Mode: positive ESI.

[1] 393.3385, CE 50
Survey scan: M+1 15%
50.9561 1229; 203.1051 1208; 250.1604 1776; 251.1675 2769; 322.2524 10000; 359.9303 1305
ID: Unknown. Retention time: 0.6 min.

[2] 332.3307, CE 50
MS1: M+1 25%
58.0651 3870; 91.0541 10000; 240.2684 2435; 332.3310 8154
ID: Benzyl-dimethyl-tetradecylammonium, CCCCCCCCCCCCCC[N+](C)(C)Cc1ccccc1 or a close isomer (C23H42N, [M]+). Class: Benzene and substituted derivatives. Retention time: 0.6 min.
Structure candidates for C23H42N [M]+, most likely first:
  Benzyl-dimethyl-tetradecylammonium, CCCCCCCCCCCCCC[N+](C)(C)Cc1ccccc1 97%
  not listed 3%
Fragment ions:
  58.0651 C3H8N+
  91.0541 C7H7+
  240.2684 C16H34N+ loss of C7H8
  332.3310 C23H42N+ precursor

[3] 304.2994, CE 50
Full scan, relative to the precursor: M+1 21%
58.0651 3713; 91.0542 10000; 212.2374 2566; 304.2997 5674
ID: Ion formula C21H38N+; adduct and structure open. Class: Benzene and substituted derivatives. Retention time: 0.6 min.
Fragment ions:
  58.0651 C3H8N+
  91.0542 C7H7+
  212.2374 C14H30N+ loss of C7H8
  304.2997 C21H38N+ precursor

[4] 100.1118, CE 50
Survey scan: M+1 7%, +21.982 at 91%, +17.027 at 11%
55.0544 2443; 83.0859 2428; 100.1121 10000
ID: Ion formula C6H14N+; adduct and structure open. Retention time: 0.6 min.
Fragment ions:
  55.0544 C4H7+ loss of C2H7N
  83.0859 C6H11+ loss of NH3
  100.1121 C6H14N+ precursor

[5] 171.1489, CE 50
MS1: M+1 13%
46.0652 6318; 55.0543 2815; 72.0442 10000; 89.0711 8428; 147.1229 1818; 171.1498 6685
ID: 3-Cyclohexyl-1,1-dimethylurea, CN(C)C(=O)NC1CCCCC1; C9H18N2O, [M+H]+. No standard was run. Retention time: 0.7 min.
Structure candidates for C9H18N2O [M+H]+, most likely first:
  3-Cyclohexyl-1,1-dimethylurea, CN(C)C(=O)NC1CCCCC1 91%
  not listed 9%
Fragment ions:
  46.0652 C2H8N+ loss of C7H11NO
  55.0543 C4H7+ loss of C5H12N2O
  72.0442 C3H6NO+ loss of C6H13N
  89.0711 C3H9N2O+ loss of C6H10
  171.1498 C9H19N2O+ precursor

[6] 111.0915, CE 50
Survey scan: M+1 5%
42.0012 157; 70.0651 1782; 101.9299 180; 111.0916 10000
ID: Ion formula C6H11N2+; adduct and structure open. Retention time: 0.7 min.
Fragment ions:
  70.0651 C4H8N+ loss of C2H3N
  111.0916 C6H11N2+ precursor

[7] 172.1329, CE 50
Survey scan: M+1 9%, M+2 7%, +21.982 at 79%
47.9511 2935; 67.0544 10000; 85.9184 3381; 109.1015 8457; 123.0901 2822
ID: Ion formula C9H18NO2+; adduct and structure open. Retention time: 0.7 min.
Fragment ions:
  67.0544 C5H7+ loss of C4H11NO2
  109.1015 C8H13+ loss of CH5NO2

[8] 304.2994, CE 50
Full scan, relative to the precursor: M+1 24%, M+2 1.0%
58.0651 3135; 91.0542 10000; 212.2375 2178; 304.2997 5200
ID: Ion formula C21H38N+; adduct and structure open. Retention time: 0.7 min.
Fragment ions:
  58.0651 C3H8N+
  91.0542 C7H7+
  212.2375 C14H30N+ loss of C7H8
  304.2997 C21H38N+ precursor

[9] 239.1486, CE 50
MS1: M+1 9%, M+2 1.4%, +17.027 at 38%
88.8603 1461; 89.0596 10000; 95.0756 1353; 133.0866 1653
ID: Ion formula C10H23O6+; adduct and structure open. Possibly formed in the source. Retention time: 0.7 min.
Fragment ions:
  89.0596 C4H9O2+ loss of C6H14O4
  133.0866 C6H13O3+ loss of C4H10O3

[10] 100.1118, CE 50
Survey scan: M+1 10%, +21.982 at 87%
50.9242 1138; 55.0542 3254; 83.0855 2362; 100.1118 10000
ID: Ion formula C6H14N+; adduct and structure open. Retention time: 0.7 min.
Fragment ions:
  55.0542 C4H7+ loss of C2H7N
  83.0855 C6H11+ loss of NH3
  100.1118 C6H14N+ precursor

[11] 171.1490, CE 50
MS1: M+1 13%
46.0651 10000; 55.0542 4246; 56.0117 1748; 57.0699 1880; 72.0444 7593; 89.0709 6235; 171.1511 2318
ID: 3-Cyclohexyl-1,1-dimethylurea, CN(C)C(=O)NC1CCCCC1; C9H18N2O, [M+H]+. No standard was run. Class: Organic carbonic acids and derivatives. Retention time: 0.7 min.
Structure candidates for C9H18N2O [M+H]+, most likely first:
  3-Cyclohexyl-1,1-dimethylurea, CN(C)C(=O)NC1CCCCC1 91%
  not listed 9%
Fragment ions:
  46.0651 C2H8N+ loss of C7H11NO
  55.0542 C4H7+ loss of C5H12N2O
  57.0699 C4H9+ loss of C5H10N2O
  72.0444 C3H6NO+ loss of C6H13N
  89.0709 C3H9N2O+ loss of C6H10

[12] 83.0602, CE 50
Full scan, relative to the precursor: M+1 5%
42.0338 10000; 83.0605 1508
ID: Ion formula C4H7N2+; adduct and structure open. Retention time: 0.7 min.
Fragment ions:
  42.0338 C2H4N+ loss of C2H3N
  83.0605 C4H7N2+ precursor

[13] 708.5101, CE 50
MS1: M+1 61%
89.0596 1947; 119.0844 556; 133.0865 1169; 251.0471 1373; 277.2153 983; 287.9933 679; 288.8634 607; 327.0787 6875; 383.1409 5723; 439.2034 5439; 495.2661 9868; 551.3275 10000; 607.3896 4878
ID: Unknown. Retention time: 0.8 min.

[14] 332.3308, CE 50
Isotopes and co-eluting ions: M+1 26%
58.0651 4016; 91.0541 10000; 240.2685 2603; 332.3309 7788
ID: Benzyl-dimethyl-tetradecylammonium, CCCCCCCCCCCCCC[N+](C)(C)Cc1ccccc1 or a close isomer (C23H42N, [M]+). Retention time: 0.8 min.
Structure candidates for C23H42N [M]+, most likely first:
  Benzyl-dimethyl-tetradecylammonium, CCCCCCCCCCCCCC[N+](C)(C)Cc1ccccc1 97%
  not listed 3%
Fragment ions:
  58.0651 C3H8N+
  91.0541 C7H7+
  240.2685 C16H34N+ loss of C7H8
  332.3309 C23H42N+ precursor

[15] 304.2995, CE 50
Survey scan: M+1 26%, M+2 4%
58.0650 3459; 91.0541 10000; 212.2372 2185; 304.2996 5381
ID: Benzododecinium, CCCCCCCCCCCC[N+](C)(C)Cc1ccccc1 or a close isomer (C21H38N, [M]+). Retention time: 0.8 min.
Structure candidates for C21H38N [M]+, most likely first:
  Benzododecinium, CCCCCCCCCCCC[N+](C)(C)Cc1ccccc1 97%
  not listed 3%
Fragment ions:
  58.0650 C3H8N+
  91.0541 C7H7+
  212.2372 C14H30N+ loss of C7H8
  304.2996 C21H38N+ precursor

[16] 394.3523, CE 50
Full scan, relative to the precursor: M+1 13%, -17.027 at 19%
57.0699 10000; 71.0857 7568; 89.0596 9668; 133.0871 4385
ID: Ion C21H48NO5+, likely [M+NH4]+ of C21H44O5; structure open. Class: Organooxygen compounds. Retention time: 0.8 min.
Structure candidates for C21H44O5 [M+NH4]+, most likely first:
  2-[2-[2-(2-tridecoxyethoxy)ethoxy]ethoxy]ethanol, CCCCCCCCCCCCCOCCOCCOCCOCCO 48%
  not listed 52%
Fragment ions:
  57.0699 C4H9+
  71.0857 C5H11+

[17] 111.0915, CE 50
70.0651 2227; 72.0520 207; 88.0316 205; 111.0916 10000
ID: Ion formula C6H11N2+; adduct and structure open. Retention time: 0.8 min.
Fragment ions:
  70.0651 C4H8N+ loss of C2H3N
  111.0916 C6H11N2+ precursor

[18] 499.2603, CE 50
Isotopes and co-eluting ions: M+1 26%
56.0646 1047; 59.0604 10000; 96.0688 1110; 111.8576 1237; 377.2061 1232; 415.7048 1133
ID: Unknown. Retention time: 0.8 min.

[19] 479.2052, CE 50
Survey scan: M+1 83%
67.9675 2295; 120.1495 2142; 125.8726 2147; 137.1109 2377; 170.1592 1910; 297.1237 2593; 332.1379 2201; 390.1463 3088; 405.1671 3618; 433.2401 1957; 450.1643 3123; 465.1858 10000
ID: No annotation. Retention time: 0.8 min.

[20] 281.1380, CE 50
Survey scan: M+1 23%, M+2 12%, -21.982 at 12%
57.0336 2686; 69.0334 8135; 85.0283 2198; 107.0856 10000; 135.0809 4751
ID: Ion formula C15H21O5+; adduct and structure open. Retention time: 0.8 min.
Fragment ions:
  57.0336 C3H5O+
  69.0334 C4H5O+
  85.0283 C4H5O2+ loss of C11H16O3
  107.0856 C8H11+ loss of C7H10O5
  135.0809 C9H11O+ loss of C6H10O4

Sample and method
Source: Homo sapiens (uninfected)
Mass spectrometer: Thermo Orbitrap Exploris 240
Sample metadata: health: uninfected; material: red blood cells; time: 12 h; treatment: vehicle (DMSO); chromatography: HILIC; Atlantis Premier BEH Z-HILIC (100 x 2.1mm, 1.7um)
Dataset: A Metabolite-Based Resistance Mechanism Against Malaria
